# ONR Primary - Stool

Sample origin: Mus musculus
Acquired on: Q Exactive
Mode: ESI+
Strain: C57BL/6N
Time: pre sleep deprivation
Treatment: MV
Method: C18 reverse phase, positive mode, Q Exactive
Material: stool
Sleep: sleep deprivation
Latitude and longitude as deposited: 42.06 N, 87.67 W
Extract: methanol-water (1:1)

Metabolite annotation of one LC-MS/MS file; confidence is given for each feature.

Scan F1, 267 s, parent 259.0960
149.0596 / 100.0 = C9H9O2+ (piece *C(=O)C(C)c1ccc(O)cc1)
121.0647 / 50.6 = C8H9O+ (piece *C(C)c1ccc(O)cc1)
165.0546 / 19.5 = C9H9O3+ (piece *C(C)C(=O)c1ccc(O)cc1O)
137.0597 / 12.5 = C8H9O2+
259.0959 / 8.4 = precursor
213.0910 / 7.2 = C14H13O2+ (loss of CH2O2)
119.0492 / 4.8 = C8H7O+
159.1167 / 4.4 = C12H15+ (loss of C3O4)
241.0853 / 4.1 = C15H13O3+ (loss of H2O)
150.0630 / 3.2
241.1952 / 3.0
93.0700 / 3.0
Result: [M+H]+ of C15H14O4: O-Desmethylangolensin, CC(C(=O)c1ccc(O)cc1O)c1ccc(O)cc1. Class: Stilbenes.
Chance of each structure for C15H14O4 [M+H]+: O-Desmethylangolensin, CC(C(=O)c1ccc(O)cc1O)c1ccc(O)cc1 96%; none of these 4%

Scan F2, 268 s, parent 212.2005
81.0701 / 100.0 = C6H9+
70.0654 / 79.1
212.2007 / 71.1 = precursor
157.1011 / 62.5
83.0856 / 59.1 = C6H11+
69.0702 / 58.4 = C5H9+
171.1169 / 57.1
131.0852 / 55.2
95.0854 / 35.8 = C7H11+
177.1642 / 30.4 = C13H21+ (loss of H2O + NH3)
93.0697 / 29.2 = C7H9+
97.1012 / 29.0 = C7H13+
55.0548 / 27.2 = C4H7+
111.0805 / 27.2 = C7H11O+
121.1011 / 26.1
107.0858 / 25.1 = C8H11+
195.1751 / 22.4 = C13H23O+ (loss of NH3)
105.0693 / 20.3 = C8H9+
97.0648 / 20.1 = C6H9O+
143.0851 / 19.8
119.0858 / 17.9
169.1011 / 17.8
81.0340 / 17.7 = C5H5O+
135.1167 / 17.7 = C10H15+ (loss of C3H11NO)
91.0543 / 17.6 = C7H7+
185.1338 / 17.0
88.0757 / 16.4
190.1504 / 16.1
Result: Ion formula C13H26NO+; adduct and structure open.

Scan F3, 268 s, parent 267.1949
249.1848 / 100.0 = C16H25O2+ (loss of H2O)
137.0957 / 75.4 = C9H13O+
121.1012 / 58.6 = C9H13+
151.1114 / 47.2 = C10H15O+
213.1641 / 41.1 = C16H21+ (loss of 3 H2O)
133.1007 / 39.6 = C10H13+
83.0855 / 39.2 = C6H11+
231.1750 / 35.4 = C16H23O+ (loss of 2 H2O)
95.0857 / 31.8 = C7H11+
81.0703 / 31.4 = C6H9+
107.0856 / 30.6 = C8H11+
135.1171 / 26.2 = C10H15+
93.0701 / 24.6 = C7H9+
267.1967 / 24.4 = precursor
119.0860 / 23.0 = C9H11+
109.1014 / 22.7 = C8H13+
67.0547 / 22.6 = C5H7+
123.0805 / 22.5 = C8H11O+
111.0805 / 21.5 = C7H11O+
91.0541 / 20.0 = C7H7+
147.1173 / 13.0 = C11H15+
105.0702 / 12.7 = C8H9+
79.0544 / 11.7 = C6H7+
69.0702 / 11.4 = C5H9+
99.0806 / 10.4 = C6H11O+
131.0854 / 10.3 = C10H11+
55.0548 / 10.0 = C4H7+
208.1333 / 9.5
Result: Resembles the [M+H-2H2O]+ spectrum of FA 18:2;O3 (m/z 293.2111); the precursor differs by -C2H2. 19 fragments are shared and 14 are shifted. Ion formula C16H27O3+. Treat the relationship as a lead only.

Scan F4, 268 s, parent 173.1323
173.1324 / 100.0 = precursor
131.0854 / 46.6 = C10H11+ (loss of C3H6)
117.0697 / 21.8 = C9H9+ (loss of C4H8)
145.1010 / 19.4 = C11H13+ (loss of C2H4)
145.0649 / 17.0
109.1013 / 12.6 = C8H13+ (loss of C5H4)
150.0143 / 12.3
67.0545 / 9.3 = C5H7+
122.0191 / 8.3
158.1090 / 8.1 = C12H14+•
131.0487 / 8.0
103.0542 / 7.6 = C8H7+ (loss of C5H10)
105.0697 / 6.0 = C8H9+ (loss of C5H8)
115.0543 / 5.6 = C9H7+ (loss of C4H10)
155.0603 / 5.3
119.0853 / 4.7 = C9H11+ (loss of C4H6)
95.0856 / 4.2 = C7H11+ (loss of C6H6)
149.9402 / 2.6
91.0542 / 2.6 = C7H7+ (loss of C6H10)
129.0698 / 2.4 = C10H9+ (loss of C3H8)
132.0034 / 2.0
81.0701 / 1.7
143.0853 / 1.7
93.0696 / 1.6
144.0927 / 1.5
Result: Ion formula C13H17+; adduct and structure open.

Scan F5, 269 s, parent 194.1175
194.1175 / 100.0 = precursor
135.0439 / 66.6 = C8H7O2+ (loss of C3H9N)
58.0656 / 20.5 = C3H8N+
133.1013 / 7.3 = C10H13+ (loss of CH3NO2)
81.0699 / 6.8 = C6H9+
93.0698 / 6.2 = C7H9+
135.1168 / 6.0 = C10H15+ (loss of CHNO2)
81.0336 / 5.0 = C5H5O+
147.1166 / 5.0
119.0855 / 4.9 = C9H11+ (loss of C2H5NO2)
71.9521 / 4.7
105.0696 / 4.7 = C8H9+ (loss of C3H7NO2)
95.0852 / 4.6 = C7H11+ (loss of C4H5NO2)
107.0855 / 4.6 = C8H11+ (loss of C3H5NO2)
107.0489 / 3.7 = C7H7O+ (loss of C4H9NO)
91.0541 / 2.3
136.0475 / 2.2
67.0546 / 2.1
69.0700 / 2.0
Result: Ion formula C11H16NO2+; adduct and structure open.
Chance of each structure for C11H16NO2 [M]+: (4-carboxyphenyl)methyl-trimethylazanium, C[N+](C)(C)Cc1ccc(C(=O)O)cc1 30%; none of these 70%

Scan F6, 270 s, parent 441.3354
177.0546 / 100.0 = C10H9O3+
142.0263 / 64.6
145.0284 / 55.9 = C9H5O2+
121.1010 / 47.1 = C9H13+
107.0855 / 44.9 = C8H11+
81.0700 / 39.4 = C6H9+
95.0852 / 39.0 = C7H11+
441.3354 / 38.5 = precursor
157.1010 / 37.2 = C12H13+
133.1009 / 36.9 = C10H13+
159.1174 / 31.9 = C12H15+
105.0703 / 31.5 = C8H9+
145.1020 / 31.1 = C11H13+
93.0703 / 29.0 = C7H9+
109.1015 / 28.1 = C8H13+
149.0965 / 28.1 = C10H13O+
173.1329 / 27.5 = C13H17+
147.1172 / 24.8 = C11H15+
125.0963 / 24.4 = C8H13O+
69.0704 / 23.8 = C5H9+
189.1281 / 23.8 = C13H17O+
175.1484 / 22.5 = C13H19+
199.1489 / 22.4 = C15H19+
97.0654 / 22.4 = C6H9O+
149.1332 / 21.5 = C11H17+
119.0859 / 21.3 = C9H11+
178.0589 / 21.1
251.1802 / 21.0 = C19H23+
Result: Ion formula C29H45O3+; adduct and structure open.

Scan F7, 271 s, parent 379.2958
379.2962 / 100.0 = precursor
72.0810 / 47.6 = C4H10N+
109.1008 / 21.2 = C8H13+
81.0700 / 19.1 = C6H9+
95.0854 / 18.5 = C7H11+
67.0548 / 17.2 = C5H7+
119.0857 / 14.8 = C9H11+
361.2876 / 14.0
93.0702 / 13.1 = C7H9+
107.0858 / 13.1 = C8H11+
362.2725 / 12.2
133.1011 / 11.6 = C10H13+
105.0701 / 10.6 = C8H9+
159.1173 / 10.4 = C12H15+
121.1015 / 9.9 = C9H13+
145.1010 / 9.1 = C11H13+
97.1014 / 6.4 = C7H13+
171.1172 / 6.3 = C13H15+
125.0967 / 6.2 = C8H13O+
361.2000 / 5.7
135.0807 / 5.6 = C9H11O+
344.2597 / 5.5 = C22H34NO2+ (loss of H2O + NH3)
97.0648 / 5.5 = C6H9O+
361.2444 / 5.4
107.0491 / 4.8 = C7H7O+
245.1900 / 4.7 = C17H25O+
161.0961 / 4.5 = C11H13O+
185.1330 / 4.4 = C14H17+
Result: Ion formula C22H39N2O3+; adduct and structure open.

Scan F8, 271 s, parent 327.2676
327.2674 / 100.0 = precursor
309.2569 / 76.3 = C23H33+ (loss of H2O)
147.1168 / 28.0 = C11H15+
161.1326 / 24.2 = C12H17+
135.1167 / 19.6 = C10H15+
149.1325 / 17.3 = C11H17+
95.0854 / 17.0 = C7H11+
213.1638 / 16.3 = C16H21+
199.1480 / 15.7 = C15H19+
107.0855 / 15.7 = C8H11+
81.0700 / 15.1 = C6H9+
109.1011 / 15.0 = C8H13+
159.1167 / 14.7 = C12H15+
119.0855 / 13.3 = C9H11+
121.1011 / 11.2 = C9H13+
145.1012 / 11.0 = C11H13+
93.0701 / 10.9 = C7H9+
185.1321 / 10.9 = C14H17+
253.1945 / 10.7 = C19H25+ (loss of C4H10O)
173.1324 / 9.9 = C13H17+
201.1632 / 8.8 = C15H21+
133.1007 / 8.8 = C10H13+
105.0697 / 8.6 = C8H9+
175.1479 / 8.4 = C13H19+
227.1801 / 8.3 = C17H23+
187.1477 / 7.5 = C14H19+
229.1950 / 7.3 = C17H25+ (loss of C6H10O)
131.0857 / 7.1 = C10H11+
Result: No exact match. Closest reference: Lithocholic acid, CC(CCC(=O)O)C1CCC2C3CCC4CC(O)CCC4(C)C3CCC12C ([M+H-2H2O]+ 341.2839), shifted by -14.0157 (-CH2). 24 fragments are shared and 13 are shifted. That gives C23H35O+. The scaffold is a hypothesis.
